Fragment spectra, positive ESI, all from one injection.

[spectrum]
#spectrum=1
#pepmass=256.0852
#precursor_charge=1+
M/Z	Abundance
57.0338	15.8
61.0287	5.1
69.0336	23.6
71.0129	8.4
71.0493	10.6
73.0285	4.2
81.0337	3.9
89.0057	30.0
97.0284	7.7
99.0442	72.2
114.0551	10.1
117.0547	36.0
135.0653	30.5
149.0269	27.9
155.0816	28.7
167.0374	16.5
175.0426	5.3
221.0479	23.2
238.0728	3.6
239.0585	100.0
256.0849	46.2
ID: Ion formula C8H18NO6S+; adduct and structure open. (p = 0.99). Retention 9.2 min. Collision energy 30.
Annotated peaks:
- 57.0338 = C3H5O+ (C5H13NO5S lost)
- 61.0287 = C2H5O2+ (C6H13NO4S lost)
- 69.0336 = C4H5O+ (C4H13NO5S lost)
- 71.0129 = C3H3O2+ (C5H15NO4S lost)
- 71.0493 = C4H7O+ (C4H11NO5S lost)
- 73.0285 = C3H5O2+ (C5H13NO4S lost)
- 89.0057 = C3H5OS+ (C5H13NO5 lost)
- 97.0284 = C5H5O2+ (C3H13NO4S lost)
- 99.0442 = C5H7O2+ (C3H11NO4S lost)
- 114.0551 = C5H8NO2+ (C3H10O4S lost)
- 117.0547 = C5H9O3+ (C3H9NO3S lost)
- 135.0653 = C5H11O4+ (C3H7NO2S lost)
- 149.0269 = C5H9O3S+ (C3H9NO3 lost)
- 167.0374 = C5H11O4S+ (C3H7NO2 lost)
- 175.0426 = C7H11O3S+ (CH7NO3 lost)
- 221.0479 = C8H13O5S+ (H2O + NH3 lost)
- 239.0585 = C8H15O6S+ (NH3 lost)
- 256.0849 = C8H18NO6S+ precursor

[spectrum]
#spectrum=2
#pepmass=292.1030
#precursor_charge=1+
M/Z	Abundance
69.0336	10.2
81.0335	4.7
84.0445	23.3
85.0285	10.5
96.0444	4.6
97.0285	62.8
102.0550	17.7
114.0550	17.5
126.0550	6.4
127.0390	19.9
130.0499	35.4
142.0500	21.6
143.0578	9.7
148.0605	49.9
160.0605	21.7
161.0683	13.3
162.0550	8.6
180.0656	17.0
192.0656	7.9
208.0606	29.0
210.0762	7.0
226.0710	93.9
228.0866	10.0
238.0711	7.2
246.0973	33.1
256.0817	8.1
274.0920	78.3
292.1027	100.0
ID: Ion formula C11H18NO8+; adduct and structure open. Class: Carboxylic acids and derivatives. (p = 1.00). Retention 9.2 min. Collision energy 30.
Annotated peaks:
- 69.0336 = C4H5O+
- 81.0335 = C5H5O+
- 84.0445 = C4H6NO+
- 85.0285 = C4H5O2+
- 96.0444 = C5H6NO+ (C6H12O7 lost)
- 97.0285 = C5H5O2+ (C6H13NO6 lost)
- 102.0550 = C4H8NO2+ (C7H10O6 lost)
- 114.0550 = C5H8NO2+ (C6H10O6 lost)
- 126.0550 = C6H8NO2+ (C5H10O6 lost)
- 127.0390 = C6H7O3+ (C5H11NO5 lost)
- 130.0499 = C5H8NO3+ (C6H10O5 lost)
- 142.0500 = C6H8NO3+ (C5H10O5 lost)
- 148.0605 = C5H10NO4+ (C6H8O4 lost)
- 160.0605 = C6H10NO4+ (C5H8O4 lost)
- 162.0550 = C9H8NO2+ (C2H10O6 lost)
- 180.0656 = C9H10NO3+ (C2H8O5 lost)
- 192.0656 = C10H10NO3+ (CH8O5 lost)
- 208.0606 = C10H10NO4+ (CH8O4 lost)
- 210.0762 = C10H12NO4+ (CH6O4 lost)
- 226.0710 = C10H12NO5+ (CH6O3 lost)
- 228.0866 = C10H14NO5+ (CH2O2 + H2O lost)
- 238.0711 = C11H12NO5+ (3 H2O lost)
- 246.0973 = C10H16NO6+ (CH2O2 lost)
- 256.0817 = C11H14NO6+ (2 H2O lost)
- 274.0920 = C11H16NO7+ (H2O lost)
- 292.1027 = C11H18NO8+ precursor

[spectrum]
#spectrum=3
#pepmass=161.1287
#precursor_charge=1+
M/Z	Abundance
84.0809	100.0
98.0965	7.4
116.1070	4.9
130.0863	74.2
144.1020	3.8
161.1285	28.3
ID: Neutral formula C7H16N2O2 ([M+H]+); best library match N-Methyllysine, SMILES CNCCCCC(N)C(=O)O. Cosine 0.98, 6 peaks. Retention 9.2 min. Collision energy 30.
Annotated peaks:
- 84.0809 = C5H10N+ (C2H7NO2 lost)
- 98.0965 = C6H12N+ (CH5NO2 lost)
- 116.1070 = C6H14NO+ (CH3NO lost)
- 130.0863 = C6H12NO2+ (CH5N lost)
- 144.1020 = C7H14NO2+ (NH3 lost)
- 161.1285 = C7H17N2O2+ precursor

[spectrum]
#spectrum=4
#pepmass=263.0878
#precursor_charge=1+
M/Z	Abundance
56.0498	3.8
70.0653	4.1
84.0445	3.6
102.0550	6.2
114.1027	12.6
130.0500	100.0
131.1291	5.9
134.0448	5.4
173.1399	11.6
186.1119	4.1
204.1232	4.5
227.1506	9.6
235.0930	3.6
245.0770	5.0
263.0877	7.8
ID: C9H15N2O7+; most likely C9H14N2O7 as [M+H]+. No structure assigned. Class: Carboxylic acids and derivatives. (p = 0.90). Retention 9.3 min. Collision energy 30.
Candidates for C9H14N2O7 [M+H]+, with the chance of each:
- O=CN(CCN(CC(=O)O)CC(=O)O)CC(=O)O (in silico) 22%
- not listed 78%
Annotated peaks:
- 70.0653 = C4H8N+ (C5H7NO7 lost)
- 102.0550 = C4H8NO2+ (C5H7NO5 lost)
- 130.0500 = C5H8NO3+ (C4H7NO4 lost)
- 134.0448 = C4H8NO4+ (C5H7NO3 lost)
- 245.0770 = C9H13N2O6+ (H2O lost)
- 263.0877 = C9H15N2O7+ precursor

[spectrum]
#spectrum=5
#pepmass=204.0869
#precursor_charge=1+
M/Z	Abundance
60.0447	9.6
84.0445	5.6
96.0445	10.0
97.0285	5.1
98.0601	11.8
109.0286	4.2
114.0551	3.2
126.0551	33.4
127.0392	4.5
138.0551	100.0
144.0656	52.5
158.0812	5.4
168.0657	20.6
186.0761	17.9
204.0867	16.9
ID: Ion formula C8H14NO5+; adduct and structure open. (p = 1.00). Retention 9.3 min. Collision energy 30.
Annotated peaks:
- 60.0447 = C2H6NO+ (C6H8O4 lost)
- 84.0445 = C4H6NO+ (C4H8O4 lost)
- 96.0445 = C5H6NO+ (C3H8O4 lost)
- 97.0285 = C5H5O2+ (C3H9NO3 lost)
- 98.0601 = C5H8NO+ (C3H6O4 lost)
- 109.0286 = C6H5O2+ (C2H9NO3 lost)
- 126.0551 = C6H8NO2+ (C2H6O3 lost)
- 127.0392 = C6H7O3+ (C2H7NO2 lost)
- 138.0551 = C7H8NO2+ (CH6O3 lost)
- 144.0656 = C6H10NO3+ (C2H4O2 lost)
- 158.0812 = C7H12NO3+ (CH2O2 lost)
- 168.0657 = C8H10NO3+ (2 H2O lost)
- 186.0761 = C8H12NO4+ (H2O lost)
- 204.0867 = C8H14NO5+ precursor

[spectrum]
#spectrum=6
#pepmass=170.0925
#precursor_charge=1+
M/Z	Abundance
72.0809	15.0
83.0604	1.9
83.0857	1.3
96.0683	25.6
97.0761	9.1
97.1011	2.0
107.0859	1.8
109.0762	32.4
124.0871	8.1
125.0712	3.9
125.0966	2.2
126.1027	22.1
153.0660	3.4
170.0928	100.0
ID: Putatively 3-methylhistidine (C7H11N3O2, [M+H]+): Cn1cncc1CC(N)C(=O)O The spectrum does not separate it from 1-Methyl-L-histidine (Cn1cnc(CC(N)C(=O)O)c1). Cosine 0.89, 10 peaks. Retention 9.3 min. Collision energy 30.
Annotated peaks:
- 83.0604 = C4H7N2+ (C3H5NO2 lost)
- 97.0761 = C5H9N2+ (C2H3NO2 lost)
- 109.0762 = C6H9N2+ (CH3NO2 lost)
- 124.0871 = C6H10N3+ (CH2O2 lost)
- 125.0712 = C6H9N2O+ (CH3NO lost)
- 126.1027 = C6H12N3+ (CO2 lost)
- 153.0660 = C7H9N2O2+ (NH3 lost)
- 170.0928 = C7H12N3O2+ precursor

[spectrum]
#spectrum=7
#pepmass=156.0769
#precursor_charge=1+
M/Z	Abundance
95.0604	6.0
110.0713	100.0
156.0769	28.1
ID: [M+H]+ of C6H9N3O2: histidine, NC(Cc1c[nH]cn1)C(=O)O. (p = 0.95). Retention 9.3 min. Collision energy 30.
Candidates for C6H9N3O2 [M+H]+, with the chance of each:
- histidine, NC(Cc1c[nH]cn1)C(=O)O 95%
- not listed 5%
Annotated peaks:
- 95.0604 = C5H7N2+ (CH3NO2 lost)
- 110.0713 = C5H8N3+ histidine immonium
- 156.0769 = C6H10N3O2+ precursor

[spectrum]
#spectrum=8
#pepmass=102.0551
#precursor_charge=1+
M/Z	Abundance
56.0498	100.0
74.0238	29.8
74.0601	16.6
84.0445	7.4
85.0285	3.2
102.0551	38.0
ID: Ion formula C4H8NO2+; adduct and structure open. Class: Carboxylic acids and derivatives. (p = 1.00). Retention 9.3 min. Collision energy 30.
Annotated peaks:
- 56.0498 = C3H6N+ (CH2O2 lost)
- 74.0238 = C2H4NO2+ (C2H4 lost)
- 74.0601 = C3H8NO+ (CO lost)
- 84.0445 = C4H6NO+ (H2O lost)
- 102.0551 = C4H8NO2+ precursor

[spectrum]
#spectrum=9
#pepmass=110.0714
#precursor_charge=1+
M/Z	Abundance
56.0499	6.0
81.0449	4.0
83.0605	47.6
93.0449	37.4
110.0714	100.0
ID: Ion formula C5H8N3+; adduct and structure open. Possibly formed in the source. (p = 1.00). Retention 9.4 min. Collision energy 30.
Annotated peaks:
- 56.0499 = C3H6N+ (C2H2N2 lost)
- 81.0449 = C4H5N2+ (CH3N lost)
- 83.0605 = C4H7N2+ (HCN lost)
- 93.0449 = C5H5N2+ (NH3 lost)
- 110.0714 = C5H8N3+ precursor

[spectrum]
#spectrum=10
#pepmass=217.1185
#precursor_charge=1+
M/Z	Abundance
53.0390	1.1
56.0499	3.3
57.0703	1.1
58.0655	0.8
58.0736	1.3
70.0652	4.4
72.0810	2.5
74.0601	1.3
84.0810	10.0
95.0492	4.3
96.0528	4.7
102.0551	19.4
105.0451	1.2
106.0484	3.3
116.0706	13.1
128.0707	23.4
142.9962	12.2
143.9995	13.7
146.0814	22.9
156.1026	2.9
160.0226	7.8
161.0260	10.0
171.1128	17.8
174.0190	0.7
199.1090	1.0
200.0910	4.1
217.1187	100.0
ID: C9H17N2O4+; most likely C9H16N2O4 as [M+H]+. No structure assigned. (p = 0.84). Retention 9.4 min. Collision energy 30.
Candidates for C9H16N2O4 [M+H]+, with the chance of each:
- 1-(3-amino-3-carboxypropyl)pyrrolidine-2-carboxylic acid, NC(CCN1CCCC1C(=O)O)C(=O)O 18%
- not listed 82%
Annotated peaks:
- 53.0390 = C4H5+ (C5H12N2O4 lost)
- 56.0499 = C3H6N+ (C6H11NO4 lost)
- 57.0703 = C4H9+ (C5H8N2O4 lost)
- 70.0652 = C4H8N+ (C5H9NO4 lost)
- 72.0810 = C4H10N+ (C5H7NO4 lost)
- 74.0601 = C3H8NO+ (C6H9NO3 lost)
- 84.0810 = C5H10N+ (C4H7NO4 lost)
- 95.0492 = C6H7O+ (C3H10N2O3 lost)
- 102.0551 = C4H8NO2+ (C5H9NO2 lost)
- 105.0451 = C6H5N2+ (C3H12O4 lost)
- 116.0706 = C5H10NO2+ (C4H7NO2 lost)
- 128.0707 = C6H10NO2+ (C3H7NO2 lost)
- 146.0814 = C6H12NO3+ (C3H5NO lost)
- 156.1026 = C8H14NO2+ (CH3NO2 lost)
- 171.1128 = C8H15N2O2+ (CH2O2 lost)
- 200.0910 = C9H14NO4+ (NH3 lost)
- 217.1187 = C9H17N2O4+ precursor

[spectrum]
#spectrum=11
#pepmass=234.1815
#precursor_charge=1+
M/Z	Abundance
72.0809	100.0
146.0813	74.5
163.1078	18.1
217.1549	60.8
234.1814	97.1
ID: C10H24N3O3+; most likely C10H23N3O3 as [M+H]+. No structure assigned. (p = 0.99). Retention 9.4 min. Collision energy 30.
Candidates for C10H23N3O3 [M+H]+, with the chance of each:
- NCCCCNCCCNC(=O)C(O)CO (in silico) 17%
- NCCCNCCCCNC(=O)C(O)CO (in silico) 5%
- not listed 78%
Annotated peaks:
- 72.0809 = C4H10N+ (C6H14N2O3 lost)
- 146.0813 = C6H12NO3+ (C4H12N2 lost)
- 163.1078 = C6H15N2O3+ (C4H9N lost)
- 217.1549 = C10H21N2O3+ (NH3 lost)
- 234.1814 = C10H24N3O3+ precursor

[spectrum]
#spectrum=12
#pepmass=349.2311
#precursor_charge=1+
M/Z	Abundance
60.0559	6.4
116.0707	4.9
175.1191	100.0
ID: Ion formula C12H29N8O4+; adduct and structure open. Class: Carboxylic acids and derivatives. (p = 0.99). Retention 9.4 min. Collision energy 30.
Annotated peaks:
- 116.0707 = C5H10NO2+
- 175.1191 = C6H15N4O2+ (C6H14N4O2 lost)

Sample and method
Organism: Arabidopsis thaliana
Acquired on: Thermo Q Exactive HF hybrid Orbitrap
This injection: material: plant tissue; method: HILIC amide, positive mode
Study: Arabidopsis Nit1 knockout metabolomics
Accession: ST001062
